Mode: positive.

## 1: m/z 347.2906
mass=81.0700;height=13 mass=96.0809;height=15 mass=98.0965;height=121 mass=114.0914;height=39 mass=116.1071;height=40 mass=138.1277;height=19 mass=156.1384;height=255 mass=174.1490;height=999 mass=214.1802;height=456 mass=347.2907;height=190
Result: The ion is C18H39N2O4+. RT 6.9 min.
Fragment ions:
- 98.0965: C6H12N+
- 116.1071: C6H14NO+
- 156.1384: C9H18NO+
- 174.1490: C9H20NO2+
- 214.1802: C12H24NO2+
- 347.2907: precursor

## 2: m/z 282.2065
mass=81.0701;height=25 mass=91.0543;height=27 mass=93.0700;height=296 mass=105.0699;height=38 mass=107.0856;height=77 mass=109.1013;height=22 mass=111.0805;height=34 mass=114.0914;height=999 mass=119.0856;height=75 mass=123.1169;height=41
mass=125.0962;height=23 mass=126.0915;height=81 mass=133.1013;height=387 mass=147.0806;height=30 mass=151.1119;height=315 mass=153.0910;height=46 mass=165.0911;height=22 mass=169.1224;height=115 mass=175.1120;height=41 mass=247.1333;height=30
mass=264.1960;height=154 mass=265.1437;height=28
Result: C16H28NO3+; most likely C16H27NO3 as [M+H]+. No structure assigned. RT 6.9 min.
Fragment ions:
- 93.0700: C7H9+
- 107.0856: C8H11+
- 114.0914: C6H12NO+
- 119.0856: C9H11+
- 123.1169: C9H15+
- 126.0915: C7H12NO+
- 133.1013: C10H13+
- 151.1119: C10H15O+
- 153.0910: C9H13O2+
- 169.1224: C10H17O2+
- 264.1960: C16H26NO2+ (loss of H2O)

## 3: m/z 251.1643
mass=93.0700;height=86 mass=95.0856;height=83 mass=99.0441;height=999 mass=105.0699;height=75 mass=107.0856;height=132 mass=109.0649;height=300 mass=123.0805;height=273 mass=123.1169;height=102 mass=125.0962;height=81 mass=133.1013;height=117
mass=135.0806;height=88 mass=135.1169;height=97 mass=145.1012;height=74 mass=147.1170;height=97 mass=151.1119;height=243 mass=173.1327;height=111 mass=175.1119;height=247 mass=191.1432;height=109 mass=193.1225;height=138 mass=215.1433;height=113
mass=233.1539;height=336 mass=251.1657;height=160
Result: The ion is C15H23O3+. RT 6.9 min.
Fragment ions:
- 93.0700: C7H9+
- 95.0856: C7H11+
- 99.0441: C5H7O2+
- 105.0699: C8H9+
- 107.0856: C8H11+
- 109.0649: C7H9O+
- 123.0805: C8H11O+
- 123.1169: C9H15+
- 125.0962: C8H13O+
- 133.1013: C10H13+
- 135.0806: C9H11O+
- 135.1169: C10H15+
- 145.1012: C11H13+
- 147.1170: C11H15+
- 151.1119: C10H15O+
- 173.1327: C13H17+ (loss of C2H6O3)
- 175.1119: C12H15O+ (loss of C3H8O2)
- 191.1432: C13H19O+ (loss of C2H4O2)
- 193.1225: C12H17O2+ (loss of C3H6O)
- 215.1433: C15H19O+ (loss of 2 H2O)
- 233.1539: C15H21O2+ (loss of H2O)
- 251.1657: precursor

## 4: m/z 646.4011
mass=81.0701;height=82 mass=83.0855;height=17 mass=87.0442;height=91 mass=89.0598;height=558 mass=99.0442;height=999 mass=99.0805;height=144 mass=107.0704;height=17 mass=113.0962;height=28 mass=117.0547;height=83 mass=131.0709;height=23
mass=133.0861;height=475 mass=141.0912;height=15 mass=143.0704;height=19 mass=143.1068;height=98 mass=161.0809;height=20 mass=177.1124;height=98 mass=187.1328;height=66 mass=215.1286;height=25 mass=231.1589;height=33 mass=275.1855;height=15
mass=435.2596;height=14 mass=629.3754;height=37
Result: C29H60NO14+; most likely C29H56O14 as [M+NH4]+. No structure assigned. Class: Carboxylic acids and derivatives. RT 7.0 min.
Candidates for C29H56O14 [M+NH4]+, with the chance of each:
- C#CCOCCOCCOCCOCCOCCOCCOCCOCCOCCOCCOCCOCCOCCO 0.21
- none of these 0.79
Fragment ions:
- 81.0701: C6H9+
- 87.0442: C4H7O2+
- 89.0598: C4H9O2+
- 99.0442: C5H7O2+
- 99.0805: C6H11O+
- 117.0547: C5H9O3+
- 133.0861: C6H13O3+
- 143.1068: C8H15O2+
- 177.1124: C8H17O4+
- 187.1328: C10H19O3+

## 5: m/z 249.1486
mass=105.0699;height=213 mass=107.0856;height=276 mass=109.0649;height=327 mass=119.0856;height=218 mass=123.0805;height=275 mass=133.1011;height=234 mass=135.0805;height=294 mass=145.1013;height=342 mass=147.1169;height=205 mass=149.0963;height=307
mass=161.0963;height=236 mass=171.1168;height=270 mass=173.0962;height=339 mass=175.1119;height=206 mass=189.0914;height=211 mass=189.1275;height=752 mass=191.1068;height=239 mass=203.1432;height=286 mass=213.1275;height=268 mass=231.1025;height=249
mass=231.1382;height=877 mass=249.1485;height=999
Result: The ion is C15H21O3+. Class: Prenol lipids. RT 6.9 min.
Fragment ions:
- 105.0699: C8H9+
- 107.0856: C8H11+
- 109.0649: C7H9O+
- 119.0856: C9H11+
- 123.0805: C8H11O+
- 133.1011: C10H13+
- 135.0805: C9H11O+
- 145.1013: C11H13+
- 147.1169: C11H15+
- 149.0963: C10H13O+
- 161.0963: C11H13O+ (loss of C4H8O2)
- 171.1168: C13H15+ (loss of C2H6O3)
- 173.0962: C12H13O+ (loss of C3H8O2)
- 175.1119: C12H15O+ (loss of C3H6O2)
- 189.0914: C12H13O2+ (loss of C3H8O)
- 189.1275: C13H17O+ (loss of C2H4O2)
- 191.1068: C12H15O2+ (loss of C3H6O)
- 203.1432: C14H19O+ (loss of CH2O2)
- 213.1275: C15H17O+ (loss of 2 H2O)
- 231.1382: C15H19O2+ (loss of H2O)
- 249.1485: precursor

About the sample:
Source given for the study: environmental samples
Instrument: Q Exactive
Study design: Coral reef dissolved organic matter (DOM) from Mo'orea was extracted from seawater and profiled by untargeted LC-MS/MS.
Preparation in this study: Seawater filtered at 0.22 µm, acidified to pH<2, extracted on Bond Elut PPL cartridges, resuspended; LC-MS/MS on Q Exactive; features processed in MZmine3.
Method: Q Exactive LC-MS/MS, PPL extract
Material: seawater DOM (PPL extract)
Setting: coral reef, Mo'orea
Dataset: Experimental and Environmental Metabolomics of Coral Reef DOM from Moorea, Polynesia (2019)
